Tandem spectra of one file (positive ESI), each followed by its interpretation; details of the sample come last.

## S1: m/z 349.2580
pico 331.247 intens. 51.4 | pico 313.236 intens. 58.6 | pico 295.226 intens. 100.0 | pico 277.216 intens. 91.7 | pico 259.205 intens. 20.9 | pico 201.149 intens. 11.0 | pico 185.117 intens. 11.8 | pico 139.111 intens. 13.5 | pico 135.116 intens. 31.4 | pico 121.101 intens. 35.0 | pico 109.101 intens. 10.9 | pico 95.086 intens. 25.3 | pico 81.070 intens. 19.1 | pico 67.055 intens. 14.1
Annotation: C18H37O6+; most likely C18H36O6 as [M+H]+. No structure assigned. It comes off at 499 s.
Annotated peaks: 67.055 = C5H7+ | 81.070 = C6H9+ | 95.086 = C7H11+ | 109.101 = C8H13+ | 121.101 = C9H13+ | 135.116 = C10H15+ | 139.111 = C9H15O+ | 185.117 = C10H17O3+ | 201.149 = C11H21O3+ | 259.205 = C18H27O+ | 277.216 = C18H29O2+ | 295.226 = C18H31O3+ | 313.236 = C18H33O4+ | 331.247 = C18H35O5+

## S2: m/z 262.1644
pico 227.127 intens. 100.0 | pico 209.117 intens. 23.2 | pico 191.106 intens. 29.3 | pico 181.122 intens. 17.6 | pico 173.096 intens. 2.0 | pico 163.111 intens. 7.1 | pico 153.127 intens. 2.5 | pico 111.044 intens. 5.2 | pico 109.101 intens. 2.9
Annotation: Composition C12H24NO5+; not identified further. It comes off at 507 s.
Annotated peaks: 111.044 = C6H7O2+ | 163.111 = C11H15O+ | 181.122 = C11H17O2+ | 191.106 = C12H15O2+ | 209.117 = C12H17O3+ | 227.127 = C12H19O4+

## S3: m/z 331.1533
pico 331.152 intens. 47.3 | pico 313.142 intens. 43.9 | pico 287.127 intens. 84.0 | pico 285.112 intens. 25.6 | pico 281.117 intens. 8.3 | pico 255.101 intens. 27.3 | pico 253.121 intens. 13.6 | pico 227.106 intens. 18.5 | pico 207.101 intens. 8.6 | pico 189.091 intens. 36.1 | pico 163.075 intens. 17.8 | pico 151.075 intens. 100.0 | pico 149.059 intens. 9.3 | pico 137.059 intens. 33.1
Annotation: Composition C19H23O5+; not identified further. It comes off at 503 s.
Structure candidates for C19H22O5 [M+H]+, most likely first: Tetrahydrosappanone A Trimethyl Ether, COc1ccc2c(c1)OCC(Cc1ccc(OC)c(OC)c1)C2O (8%) | COc1cc(C2Cc3cc(CCCO)cc(OC)c3O2)ccc1O (in silico) (7%) | Fragransol B, COc1cc(C2Oc3c(OC)cc(CCO)cc3C2C)ccc1O (4%) | other (81%)
Annotated peaks: 137.059 = C8H9O2+ | 149.059 = C9H9O2+ | 151.075 = C9H11O2+ | 163.075 = C10H11O2+ | 189.091 = C12H13O2+ | 207.101 = C12H15O3+ | 227.106 = C15H15O2+ | 253.121 = C17H17O2+ | 255.101 = C16H15O3+ | 281.117 = C18H17O3+ | 285.112 = C17H17O4+ | 287.127 = C17H19O4+ | 313.142 = C19H21O4+ | 331.152 = precursor

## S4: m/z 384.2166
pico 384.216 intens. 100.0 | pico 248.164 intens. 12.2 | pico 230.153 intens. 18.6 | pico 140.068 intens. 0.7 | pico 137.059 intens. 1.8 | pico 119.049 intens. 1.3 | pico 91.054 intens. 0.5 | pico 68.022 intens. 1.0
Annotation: Best formula C23H29NO4 as [M+H]+; not identified further. It comes off at 507 s.
Annotated peaks: 119.049 = C8H7O+ | 137.059 = C8H9O2+ | 230.153 = C15H20NO+ | 248.164 = C15H22NO2+ | 384.216 = precursor

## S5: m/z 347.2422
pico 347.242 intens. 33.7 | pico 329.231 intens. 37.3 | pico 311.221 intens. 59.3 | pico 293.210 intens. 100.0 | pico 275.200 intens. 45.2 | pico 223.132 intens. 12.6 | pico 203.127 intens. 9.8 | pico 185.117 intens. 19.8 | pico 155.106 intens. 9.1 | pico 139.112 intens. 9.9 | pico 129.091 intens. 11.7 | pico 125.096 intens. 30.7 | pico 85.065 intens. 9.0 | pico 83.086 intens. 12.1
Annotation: C18H35O6+; most likely C18H34O6 as [M+H]+. No structure assigned. It comes off at 526 s.
Annotated peaks: 83.086 = C6H11+ | 85.065 = C5H9O+ | 125.096 = C8H13O+ | 129.091 = C7H13O2+ | 139.112 = C9H15O+ | 155.106 = C9H15O2+ | 185.117 = C10H17O3+ | 203.127 = C10H19O4+ | 275.200 = C18H27O2+ | 293.210 = C18H29O3+ | 311.221 = C18H31O4+ | 329.231 = C18H33O5+ | 347.242 = precursor

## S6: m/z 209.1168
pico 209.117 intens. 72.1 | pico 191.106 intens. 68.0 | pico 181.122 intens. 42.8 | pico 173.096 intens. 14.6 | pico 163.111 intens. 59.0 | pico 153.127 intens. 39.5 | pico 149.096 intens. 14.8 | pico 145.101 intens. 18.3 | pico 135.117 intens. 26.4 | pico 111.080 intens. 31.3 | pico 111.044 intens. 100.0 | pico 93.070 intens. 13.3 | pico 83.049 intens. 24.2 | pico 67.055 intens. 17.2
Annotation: Composition C12H17O3+; not identified further. May be an in-source fragment of S2. It comes off at 505 s.
Annotated peaks: 67.055 = C5H7+ | 83.049 = C5H7O+ | 93.070 = C7H9+ | 111.044 = C6H7O2+ | 111.080 = C7H11O+ | 135.117 = C10H15+ | 145.101 = C11H13+ | 149.096 = C10H13O+ | 153.127 = C10H17O+ | 163.111 = C11H15O+ | 173.096 = C12H13O+ | 181.122 = C11H17O2+ | 191.106 = C12H15O2+ | 209.117 = precursor

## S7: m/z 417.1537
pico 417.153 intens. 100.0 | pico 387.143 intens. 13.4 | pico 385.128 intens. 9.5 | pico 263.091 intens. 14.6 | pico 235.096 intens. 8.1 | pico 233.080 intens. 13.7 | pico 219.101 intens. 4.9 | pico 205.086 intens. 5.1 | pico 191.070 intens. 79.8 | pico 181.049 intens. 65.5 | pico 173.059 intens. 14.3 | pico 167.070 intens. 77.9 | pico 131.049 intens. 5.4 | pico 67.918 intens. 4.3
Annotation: Composition C22H25O8+; not identified further. It comes off at 564 s.
Annotated peaks: 131.049 = C9H7O+ | 167.070 = C9H11O3+ | 173.059 = C11H9O2+ | 181.049 = C9H9O4+ | 191.070 = C11H11O3+ | 205.086 = C12H13O3+ | 219.101 = C13H15O3+ | 233.080 = C13H13O4+ | 235.096 = C13H15O4+ | 263.091 = C14H15O5+ | 385.128 = C21H21O7+ | 387.143 = C21H23O7+ | 417.153 = precursor

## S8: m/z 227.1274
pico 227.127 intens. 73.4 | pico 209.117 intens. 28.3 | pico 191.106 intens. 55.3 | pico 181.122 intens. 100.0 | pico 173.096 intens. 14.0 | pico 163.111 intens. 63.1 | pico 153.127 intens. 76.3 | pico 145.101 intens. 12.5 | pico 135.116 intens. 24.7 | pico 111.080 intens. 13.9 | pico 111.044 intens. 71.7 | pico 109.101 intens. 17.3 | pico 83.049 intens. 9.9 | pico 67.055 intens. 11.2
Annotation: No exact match. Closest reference: Sebacic acid, O=C(O)CCCCCCCCC(=O)O ([M+H-H2O]+ 185.1172), shifted by +42.0106 (+C2H2O). (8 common, 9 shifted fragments) That gives C12H19O4+. Treat the relationship as a lead only. Co-elutes with S2, which gives this ion as a fragment: possibly formed in the source. It comes off at 504 s.
Annotated peaks: 67.055 = C5H7+ | 83.049 = C5H7O+ | 111.080 = C7H11O+ | 153.127 = C10H17O+ | 163.111 = C11H15O+ | 173.096 = C12H13O+ | 181.122 = C11H17O2+ | 191.106 = C12H15O2+ | 209.117 = C12H17O3+ | 227.127 = precursor

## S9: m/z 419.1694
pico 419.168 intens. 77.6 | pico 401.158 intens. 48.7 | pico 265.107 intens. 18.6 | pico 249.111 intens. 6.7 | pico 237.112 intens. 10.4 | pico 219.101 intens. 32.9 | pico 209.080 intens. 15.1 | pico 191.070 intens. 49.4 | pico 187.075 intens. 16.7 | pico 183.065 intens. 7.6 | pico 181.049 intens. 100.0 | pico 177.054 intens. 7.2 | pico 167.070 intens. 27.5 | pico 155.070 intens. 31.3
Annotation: C22H27O8+; most likely C22H26O8 as [M+H]+. No structure assigned. It comes off at 514 s.
Structure candidates for C22H26O8 [M+H]+, most likely first: syringaresinol, COc1cc(C2OCC3C(c4cc(OC)c(O)c(OC)c4)OCC23)cc(OC)c1O (8%) | COc1cc(C(=O)C2COC(c3cc(OC)c(O)c(OC)c3)C2C)cc(OC)c1O (in silico) (4%) | other (88%)
Annotated peaks: 155.070 = C8H11O3+ | 167.070 = C9H11O3+ | 177.054 = C10H9O3+ | 181.049 = C9H9O4+ | 183.065 = C9H11O4+ | 187.075 = C12H11O2+ | 191.070 = C11H11O3+ | 209.080 = C11H13O4+ | 219.101 = C13H15O3+ | 237.112 = C13H17O4+ | 249.111 = C14H17O4+ | 265.107 = C14H17O5+ | 401.158 = C22H25O7+ | 419.168 = precursor

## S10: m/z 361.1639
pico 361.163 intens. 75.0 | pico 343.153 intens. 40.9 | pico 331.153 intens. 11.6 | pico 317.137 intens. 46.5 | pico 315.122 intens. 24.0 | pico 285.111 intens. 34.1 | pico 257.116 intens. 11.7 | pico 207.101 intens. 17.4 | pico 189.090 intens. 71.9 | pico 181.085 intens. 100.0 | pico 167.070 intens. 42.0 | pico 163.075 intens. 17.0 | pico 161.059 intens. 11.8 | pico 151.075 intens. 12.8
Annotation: Composition C20H25O6+; not identified further. It comes off at 498 s.
Annotated peaks: 151.075 = C9H11O2+ | 161.059 = C10H9O2+ | 163.075 = C10H11O2+ | 167.070 = C9H11O3+ | 181.085 = C10H13O3+ | 189.090 = C12H13O2+ | 207.101 = C12H15O3+ | 257.116 = C16H17O3+ | 285.111 = C17H17O4+ | 315.122 = C18H19O5+ | 317.137 = C18H21O5+ | 331.153 = C19H23O5+ | 343.153 = C20H23O5+ | 361.163 = precursor

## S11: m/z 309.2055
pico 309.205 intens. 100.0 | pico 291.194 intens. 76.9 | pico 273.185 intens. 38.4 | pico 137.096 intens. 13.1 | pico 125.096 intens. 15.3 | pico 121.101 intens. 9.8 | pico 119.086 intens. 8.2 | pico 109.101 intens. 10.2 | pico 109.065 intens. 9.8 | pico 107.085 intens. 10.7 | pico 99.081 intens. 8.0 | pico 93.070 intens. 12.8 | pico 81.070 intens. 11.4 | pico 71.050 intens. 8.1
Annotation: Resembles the [M+H-2H2O]+ spectrum of FA 18:2;O3 (m/z 293.2111); the precursor differs by +O. (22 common, 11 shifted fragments) Ion formula C18H29O4+. Likely change: an extra oxygen (hydroxylated or oxidized form). Treat the relationship as a lead only. It comes off at 538 s.
Annotated peaks: 71.050 = C4H7O+ | 81.070 = C6H9+ | 93.070 = C7H9+ | 99.081 = C6H11O+ | 107.085 = C8H11+ | 109.065 = C7H9O+ | 109.101 = C8H13+ | 119.086 = C9H11+ | 121.101 = C9H13+ | 125.096 = C8H13O+ | 137.096 = C9H13O+ | 273.185 = C18H25O2+ | 291.194 = C18H27O3+ | 309.205 = precursor

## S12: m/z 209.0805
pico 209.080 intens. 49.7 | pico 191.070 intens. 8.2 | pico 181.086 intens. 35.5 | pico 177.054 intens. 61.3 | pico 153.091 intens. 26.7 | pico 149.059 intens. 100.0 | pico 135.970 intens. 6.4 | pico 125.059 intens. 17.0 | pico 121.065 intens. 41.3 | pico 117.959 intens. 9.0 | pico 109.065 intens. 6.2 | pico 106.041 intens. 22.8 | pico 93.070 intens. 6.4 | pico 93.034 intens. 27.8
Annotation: Composition C11H13O4+; not identified further. It comes off at 557 s.
Annotated peaks: 93.034 = C6H5O+ | 93.070 = C7H9+ | 106.041 = C7H6O+• | 109.065 = C7H9O+ | 121.065 = C8H9O+ | 125.059 = C7H9O2+ | 149.059 = C9H9O2+ | 153.091 = C9H13O2+ | 177.054 = C10H9O3+ | 181.086 = C10H13O3+ | 191.070 = C11H11O3+ | 209.080 = precursor

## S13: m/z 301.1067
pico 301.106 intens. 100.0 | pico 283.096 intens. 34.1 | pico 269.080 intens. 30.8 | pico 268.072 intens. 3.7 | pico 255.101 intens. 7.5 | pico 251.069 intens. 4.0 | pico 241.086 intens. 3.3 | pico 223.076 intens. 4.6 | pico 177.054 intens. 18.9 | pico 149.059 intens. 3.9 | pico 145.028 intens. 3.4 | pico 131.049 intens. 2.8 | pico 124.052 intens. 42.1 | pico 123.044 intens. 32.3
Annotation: C17H17O5+; most likely C17H16O5 as [M+H]+. No structure assigned. It comes off at 553 s.
Structure candidates for C17H16O5 [M+H]+, most likely first: COc1cc(C=C(C=O)Oc2ccccc2OC)ccc1O (42%) | 2,3-bis(4-hydroxy-3-methoxyphenyl)prop-2-enal, COc1cc(C=C(C=O)c2ccc(O)c(OC)c2)ccc1O (3%) | other (55%)
Annotated peaks: 123.044 = C7H7O2+ | 124.052 = C7H8O2+• | 131.049 = C9H7O+ | 145.028 = C9H5O2+ | 149.059 = C9H9O2+ | 177.054 = C10H9O3+ | 223.076 = C15H11O2+ | 241.086 = C15H13O3+ | 251.069 = C16H11O3+ | 255.101 = C16H15O3+ | 269.080 = C16H13O4+ | 283.096 = C17H15O4+ | 301.106 = precursor

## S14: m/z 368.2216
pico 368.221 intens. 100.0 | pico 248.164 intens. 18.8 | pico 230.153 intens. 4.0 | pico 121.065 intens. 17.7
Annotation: Composition C23H30NO3+; not identified further. It comes off at 528 s.
Annotated peaks: 121.065 = C8H9O+ | 230.153 = C15H20NO+ | 248.164 = C15H22NO2+ | 368.221 = precursor

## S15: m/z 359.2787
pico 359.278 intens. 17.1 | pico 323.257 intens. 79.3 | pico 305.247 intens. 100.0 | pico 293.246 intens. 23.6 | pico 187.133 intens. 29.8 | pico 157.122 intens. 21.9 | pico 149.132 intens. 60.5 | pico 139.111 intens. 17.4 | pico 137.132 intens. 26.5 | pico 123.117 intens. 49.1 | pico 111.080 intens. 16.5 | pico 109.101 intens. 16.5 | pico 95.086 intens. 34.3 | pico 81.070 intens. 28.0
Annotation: Composition C20H39O5+; not identified further. It comes off at 564 s.
Annotated peaks: 81.070 = C6H9+ | 95.086 = C7H11+ | 109.101 = C8H13+ | 111.080 = C7H11O+ | 123.117 = C9H15+ | 137.132 = C10H17+ | 139.111 = C9H15O+ | 149.132 = C11H17+ | 157.122 = C9H17O2+ | 187.133 = C10H19O3+ | 293.246 = C19H33O2+ | 305.247 = C20H33O2+ | 323.257 = C20H35O3+ | 359.278 = precursor

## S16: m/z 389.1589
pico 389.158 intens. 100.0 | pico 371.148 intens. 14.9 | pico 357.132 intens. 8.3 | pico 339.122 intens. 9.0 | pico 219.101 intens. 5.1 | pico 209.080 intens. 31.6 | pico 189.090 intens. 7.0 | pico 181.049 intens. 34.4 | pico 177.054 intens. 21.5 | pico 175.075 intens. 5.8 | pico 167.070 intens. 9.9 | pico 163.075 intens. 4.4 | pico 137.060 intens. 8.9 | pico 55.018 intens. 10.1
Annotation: C21H25O7+; most likely C21H24O7 as [M+H]+. No structure assigned. It comes off at 543 s.
Structure candidates for C21H24O7 [M+H]+, most likely first: Medioresil, COc1cc(C2OCC3C(c4cc(OC)c(O)c(OC)c4)OCC23)ccc1O (12%) | COc1cc(CC2COCC2C(=O)c2cc(OC)c(O)c(OC)c2)ccc1O (in silico) (6%) | other (82%)
Annotated peaks: 55.018 = C3H3O+ | 137.060 = C8H9O2+ | 163.075 = C10H11O2+ | 167.070 = C9H11O3+ | 175.075 = C11H11O2+ | 177.054 = C10H9O3+ | 181.049 = C9H9O4+ | 189.090 = C12H13O2+ | 209.080 = C11H13O4+ | 219.101 = C13H15O3+ | 339.122 = C20H19O5+ | 371.148 = C21H23O6+ | 389.158 = precursor

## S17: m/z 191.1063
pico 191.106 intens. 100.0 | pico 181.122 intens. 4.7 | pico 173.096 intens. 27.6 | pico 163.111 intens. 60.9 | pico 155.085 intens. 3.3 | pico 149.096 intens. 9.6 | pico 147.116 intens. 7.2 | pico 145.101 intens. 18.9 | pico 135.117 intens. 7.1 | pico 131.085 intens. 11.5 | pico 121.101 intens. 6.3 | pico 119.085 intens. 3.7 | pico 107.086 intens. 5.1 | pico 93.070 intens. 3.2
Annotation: Composition C12H15O2+; not identified further. It comes off at 504 s.
Annotated peaks: 93.070 = C7H9+ | 107.086 = C8H11+ | 119.085 = C9H11+ | 121.101 = C9H13+ | 131.085 = C10H11+ | 135.117 = C10H15+ | 145.101 = C11H13+ | 147.116 = C11H15+ | 149.096 = C10H13O+ | 155.085 = C12H11+ | 163.111 = C11H15O+ | 173.096 = C12H13O+ | 191.106 = precursor

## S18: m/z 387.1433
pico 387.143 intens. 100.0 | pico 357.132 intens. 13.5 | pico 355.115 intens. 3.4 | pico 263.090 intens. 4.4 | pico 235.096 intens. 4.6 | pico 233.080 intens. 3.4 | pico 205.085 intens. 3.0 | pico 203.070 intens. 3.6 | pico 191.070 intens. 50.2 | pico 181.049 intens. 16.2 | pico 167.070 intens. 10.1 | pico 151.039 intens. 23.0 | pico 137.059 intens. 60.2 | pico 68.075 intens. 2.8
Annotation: Composition C21H23O7+; not identified further. It comes off at 570 s.
Annotated peaks: 137.059 = C8H9O2+ | 151.039 = C8H7O3+ | 167.070 = C9H11O3+ | 181.049 = C9H9O4+ | 191.070 = C11H11O3+ | 203.070 = C12H11O3+ | 205.085 = C12H13O3+ | 233.080 = C13H13O4+ | 235.096 = C13H15O4+ | 263.090 = C14H15O5+ | 357.132 = C20H21O6+ | 387.143 = precursor

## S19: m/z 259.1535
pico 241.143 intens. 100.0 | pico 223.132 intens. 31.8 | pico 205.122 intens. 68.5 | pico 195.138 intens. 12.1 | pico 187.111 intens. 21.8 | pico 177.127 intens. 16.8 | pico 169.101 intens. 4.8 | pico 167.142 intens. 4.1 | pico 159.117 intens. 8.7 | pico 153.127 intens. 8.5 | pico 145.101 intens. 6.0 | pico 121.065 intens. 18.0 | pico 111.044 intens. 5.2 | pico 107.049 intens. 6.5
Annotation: C13H23O5+; most likely C13H22O5 as [M+H]+. No structure assigned. It comes off at 491 s.
Structure candidates for C13H22O5 [M+H]+, most likely first: O=C(O)CCCCCCCCC(=O)CCC(=O)O (in silico) (12%) | 7-oxotridecanedioic acid, O=C(O)CCCCCC(=O)CCCCCC(=O)O (4%) | other (84%)
Annotated peaks: 107.049 = C7H7O+ | 111.044 = C6H7O2+ | 121.065 = C8H9O+ | 145.101 = C11H13+ | 153.127 = C10H17O+ | 159.117 = C12H15+ | 167.142 = C11H19O+ | 169.101 = C13H13+ | 177.127 = C12H17O+ | 187.111 = C13H15O+ | 195.138 = C12H19O2+ | 205.122 = C13H17O2+ | 223.132 = C13H19O3+ | 241.143 = C13H21O4+

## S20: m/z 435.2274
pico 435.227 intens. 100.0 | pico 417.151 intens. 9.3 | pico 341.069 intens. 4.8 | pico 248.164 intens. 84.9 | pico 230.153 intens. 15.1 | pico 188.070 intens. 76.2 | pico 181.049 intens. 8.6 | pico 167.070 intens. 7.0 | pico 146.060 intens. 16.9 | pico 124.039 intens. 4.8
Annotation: Composition C26H31N2O4+; not identified further. It comes off at 574 s.
Annotated peaks: 124.039 = C6H6NO2+ | 146.060 = C9H8NO+ | 167.070 = C9H11O3+ | 181.049 = C9H9O4+ | 188.070 = C11H10NO2+ | 230.153 = C15H20NO+ | 248.164 = C15H22NO2+ | 435.227 = precursor

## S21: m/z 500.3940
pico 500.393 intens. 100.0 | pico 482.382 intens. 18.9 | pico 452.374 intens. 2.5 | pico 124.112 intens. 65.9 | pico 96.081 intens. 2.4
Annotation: Formula C28H53NO6 ([M+H]+), rings plus double bonds: 3. No structure assigned. It comes off at 522 s.
Annotated peaks: 124.112 = C8H14N+ | 482.382 = C28H52NO5+ | 500.393 = precursor

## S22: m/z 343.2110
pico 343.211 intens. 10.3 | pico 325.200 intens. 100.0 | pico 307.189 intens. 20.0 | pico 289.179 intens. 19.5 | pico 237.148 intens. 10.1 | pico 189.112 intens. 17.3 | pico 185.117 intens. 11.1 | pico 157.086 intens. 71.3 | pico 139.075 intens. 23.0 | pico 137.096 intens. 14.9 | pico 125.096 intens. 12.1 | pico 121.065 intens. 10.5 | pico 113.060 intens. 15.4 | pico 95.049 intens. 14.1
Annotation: Composition C18H31O6+; not identified further. It comes off at 574 s.
Annotated peaks: 95.049 = C6H7O+ | 113.060 = C6H9O2+ | 121.065 = C8H9O+ | 125.096 = C8H13O+ | 137.096 = C9H13O+ | 139.075 = C8H11O2+ | 157.086 = C8H13O3+ | 185.117 = C10H17O3+ | 189.112 = C9H17O4+ | 237.148 = C14H21O3+ | 289.179 = C18H25O3+ | 307.189 = C18H27O4+ | 325.200 = C18H29O5+ | 343.211 = precursor

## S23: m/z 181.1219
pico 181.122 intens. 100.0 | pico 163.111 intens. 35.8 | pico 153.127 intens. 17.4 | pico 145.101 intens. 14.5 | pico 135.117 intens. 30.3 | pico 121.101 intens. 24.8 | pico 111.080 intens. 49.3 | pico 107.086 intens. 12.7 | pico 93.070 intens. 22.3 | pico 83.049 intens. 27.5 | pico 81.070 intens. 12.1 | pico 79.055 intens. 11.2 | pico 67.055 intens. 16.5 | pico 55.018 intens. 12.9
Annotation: Composition C11H17O2+; not identified further. It comes off at 505 s.
Annotated peaks: 55.018 = C3H3O+ | 67.055 = C5H7+ | 79.055 = C6H7+ | 81.070 = C6H9+ | 83.049 = C5H7O+ | 93.070 = C7H9+ | 107.086 = C8H11+ | 111.080 = C7H11O+ | 121.101 = C9H13+ | 135.117 = C10H15+ | 145.101 = C11H13+ | 153.127 = C10H17O+ | 163.111 = C11H15O+ | 181.122 = precursor

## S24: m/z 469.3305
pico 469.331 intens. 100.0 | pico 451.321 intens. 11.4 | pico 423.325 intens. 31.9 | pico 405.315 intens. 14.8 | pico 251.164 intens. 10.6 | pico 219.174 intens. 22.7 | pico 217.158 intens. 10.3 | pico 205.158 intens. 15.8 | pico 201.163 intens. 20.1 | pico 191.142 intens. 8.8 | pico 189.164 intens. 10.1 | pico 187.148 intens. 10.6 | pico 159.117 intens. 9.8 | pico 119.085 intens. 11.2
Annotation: Composition C30H45O4+; not identified further. Likely class: Prenol lipids. It comes off at 545 s.
Annotated peaks: 119.085 = C9H11+ | 159.117 = C12H15+ | 187.148 = C14H19+ | 189.164 = C14H21+ | 191.142 = C13H19O+ | 201.163 = C15H21+ | 205.158 = C14H21O+ | 217.158 = C15H21O+ | 219.174 = C15H23O+ | 251.164 = C15H23O3+ | 405.315 = C29H41O+ | 423.325 = C29H43O2+ | 451.321 = C30H43O3+ | 469.331 = precursor

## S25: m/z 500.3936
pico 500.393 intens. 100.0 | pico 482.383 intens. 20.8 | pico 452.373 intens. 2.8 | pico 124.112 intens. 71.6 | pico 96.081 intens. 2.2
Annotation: C28H54NO6+ fits the precursor and fragments; [M+H]+ of C28H53NO6. Structure not assigned. It comes off at 498 s.
Annotated peaks: 124.112 = C8H14N+ | 482.383 = C28H52NO5+ | 500.393 = precursor

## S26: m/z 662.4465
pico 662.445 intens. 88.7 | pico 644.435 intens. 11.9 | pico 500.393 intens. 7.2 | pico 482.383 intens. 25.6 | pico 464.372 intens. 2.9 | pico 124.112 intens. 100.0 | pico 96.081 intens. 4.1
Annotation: Formula C34H63NO11 ([M+H]+), rings plus double bonds: 4. No structure assigned. It comes off at 486 s.
Annotated peaks: 96.081 = C6H10N+ | 124.112 = C8H14N+ | 482.383 = C28H52NO5+ | 500.393 = C28H54NO6+ | 644.435 = C34H62NO10+ | 662.445 = precursor

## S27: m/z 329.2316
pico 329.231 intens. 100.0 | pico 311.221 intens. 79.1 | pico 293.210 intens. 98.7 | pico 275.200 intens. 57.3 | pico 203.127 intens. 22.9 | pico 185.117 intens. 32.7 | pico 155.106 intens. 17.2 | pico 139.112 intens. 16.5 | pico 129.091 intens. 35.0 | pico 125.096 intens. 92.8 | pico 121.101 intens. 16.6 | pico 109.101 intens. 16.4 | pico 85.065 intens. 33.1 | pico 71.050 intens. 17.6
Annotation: Composition C18H33O5+; not identified further. It comes off at 526 s.
Annotated peaks: 71.050 = C4H7O+ | 85.065 = C5H9O+ | 109.101 = C8H13+ | 121.101 = C9H13+ | 125.096 = C8H13O+ | 129.091 = C7H13O2+ | 139.112 = C9H15O+ | 155.106 = C9H15O2+ | 185.117 = C10H17O3+ | 203.127 = C10H19O4+ | 275.200 = C18H27O2+ | 293.210 = C18H29O3+ | 311.221 = C18H31O4+ | 329.231 = precursor

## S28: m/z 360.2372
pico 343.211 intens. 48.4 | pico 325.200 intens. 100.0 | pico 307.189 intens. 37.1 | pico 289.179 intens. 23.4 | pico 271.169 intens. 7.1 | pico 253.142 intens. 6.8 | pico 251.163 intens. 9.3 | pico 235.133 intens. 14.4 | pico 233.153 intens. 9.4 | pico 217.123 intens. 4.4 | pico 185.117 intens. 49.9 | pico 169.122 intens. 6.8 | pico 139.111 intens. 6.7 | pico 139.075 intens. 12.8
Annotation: Composition C18H34NO6+; not identified further. It comes off at 572 s.
Annotated peaks: 139.075 = C8H11O2+ | 139.111 = C9H15O+ | 169.122 = C10H17O2+ | 185.117 = C10H17O3+ | 233.153 = C15H21O2+ | 251.163 = C15H23O3+ | 271.169 = C18H23O2+ | 289.179 = C18H25O3+ | 307.189 = C18H27O4+ | 325.200 = C18H29O5+ | 343.211 = C18H31O6+

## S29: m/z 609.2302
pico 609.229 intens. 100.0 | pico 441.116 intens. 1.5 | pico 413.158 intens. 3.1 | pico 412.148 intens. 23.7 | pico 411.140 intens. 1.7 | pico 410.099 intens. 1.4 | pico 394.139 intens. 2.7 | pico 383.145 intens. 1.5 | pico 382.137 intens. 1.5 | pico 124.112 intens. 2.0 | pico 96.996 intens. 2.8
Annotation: C31H38NaO11+; most likely C31H38O11 as [M+Na]+. No structure assigned. It comes off at 538 s.
Structure candidates for C31H38O11 [M+Na]+, most likely first: COc1cc(C(O)C(CO)Oc2c(OC)cc(C3Oc4c(OC)cc(CCCO)cc4C3CO)cc2OC)ccc1O (36%) | COc1cc(CC2COC(c3cc(OC)c(OC(CO)C(O)c4ccc(O)c(OC)c4)c(OC)c3)C2CO)ccc1O (5%) | COc1ccc(C(O)C(CO)Oc2c(OC)cc(C3Oc4c(OC)cc(CCCO)cc4C3CO)cc2OC)cc1O (4%) | other (55%)
Annotated peaks: 394.139 = C21H23NaO6+• | 411.140 = C21H24NaO7+ | 412.148 = C21H25NaO7+• | 441.116 = C21H22NaO9+ | 609.229 = precursor

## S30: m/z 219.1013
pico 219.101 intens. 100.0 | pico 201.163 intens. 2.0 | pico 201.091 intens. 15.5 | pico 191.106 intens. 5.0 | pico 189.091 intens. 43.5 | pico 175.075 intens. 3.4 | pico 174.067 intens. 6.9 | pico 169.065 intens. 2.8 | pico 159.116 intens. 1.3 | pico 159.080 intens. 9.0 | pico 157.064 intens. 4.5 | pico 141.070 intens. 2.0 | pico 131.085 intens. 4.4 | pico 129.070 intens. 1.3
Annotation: Composition C13H15O3+; not identified further. It comes off at 495 s.
Annotated peaks: 131.085 = C10H11+ | 141.070 = C11H9+ | 157.064 = C11H9O+ | 159.080 = C11H11O+ | 169.065 = C12H9O+ | 174.067 = C11H10O2+• | 175.075 = C11H11O2+ | 189.091 = C12H13O2+ | 191.106 = C12H15O2+ | 201.091 = C13H13O2+ | 219.101 = precursor

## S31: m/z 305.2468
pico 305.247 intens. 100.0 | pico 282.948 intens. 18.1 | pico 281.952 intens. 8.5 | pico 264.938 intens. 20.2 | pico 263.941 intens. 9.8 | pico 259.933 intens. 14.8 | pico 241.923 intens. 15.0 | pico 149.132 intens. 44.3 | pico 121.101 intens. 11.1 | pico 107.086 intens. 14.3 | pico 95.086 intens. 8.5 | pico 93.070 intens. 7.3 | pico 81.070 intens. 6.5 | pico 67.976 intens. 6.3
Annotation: Composition C20H33O2+; not identified further. It comes off at 565 s.
Annotated peaks: 81.070 = C6H9+ | 93.070 = C7H9+ | 95.086 = C7H11+ | 107.086 = C8H11+ | 121.101 = C9H13+ | 149.132 = C11H17+ | 305.247 = precursor

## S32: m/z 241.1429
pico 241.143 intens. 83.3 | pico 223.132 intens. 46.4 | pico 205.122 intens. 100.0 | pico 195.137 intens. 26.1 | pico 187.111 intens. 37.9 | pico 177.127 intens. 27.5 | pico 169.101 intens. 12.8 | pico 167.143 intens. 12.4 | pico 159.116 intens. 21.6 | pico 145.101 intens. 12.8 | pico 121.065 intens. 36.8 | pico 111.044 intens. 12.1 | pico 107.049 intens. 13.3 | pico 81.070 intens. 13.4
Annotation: Composition C13H21O4+; not identified further. It comes off at 491 s.
Annotated peaks: 81.070 = C6H9+ | 107.049 = C7H7O+ | 111.044 = C6H7O2+ | 121.065 = C8H9O+ | 145.101 = C11H13+ | 159.116 = C12H15+ | 167.143 = C11H19O+ | 169.101 = C13H13+ | 177.127 = C12H17O+ | 187.111 = C13H15O+ | 195.137 = C12H19O2+ | 205.122 = C13H17O2+ | 223.132 = C13H19O3+ | 241.143 = precursor

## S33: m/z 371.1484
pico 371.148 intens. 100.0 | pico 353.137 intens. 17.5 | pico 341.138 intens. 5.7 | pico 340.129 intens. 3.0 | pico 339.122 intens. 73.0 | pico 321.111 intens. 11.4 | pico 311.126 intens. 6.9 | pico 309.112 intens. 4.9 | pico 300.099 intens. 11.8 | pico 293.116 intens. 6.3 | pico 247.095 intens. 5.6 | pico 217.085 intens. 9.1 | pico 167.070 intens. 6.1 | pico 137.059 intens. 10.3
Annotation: Composition C21H23O6+; not identified further. It comes off at 570 s.
Annotated peaks: 137.059 = C8H9O2+ | 167.070 = C9H11O3+ | 217.085 = C13H13O3+ | 247.095 = C14H15O4+ | 300.099 = C17H16O5+• | 309.112 = C19H17O4+ | 321.111 = C20H17O4+ | 339.122 = C20H19O5+ | 341.138 = C20H21O5+ | 353.137 = C21H21O5+ | 371.148 = precursor

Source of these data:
Species: Solanum argenteum
Mass spectrometer: Q Exactive Plus
Preparation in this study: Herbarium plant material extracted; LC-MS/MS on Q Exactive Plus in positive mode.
Material: herbarium plant specimen
Method: positive mode, Q Exactive Plus
Study: RFA Herbarium Solanum samples 2018
Keywords: Solanum, Herbarium
Accession: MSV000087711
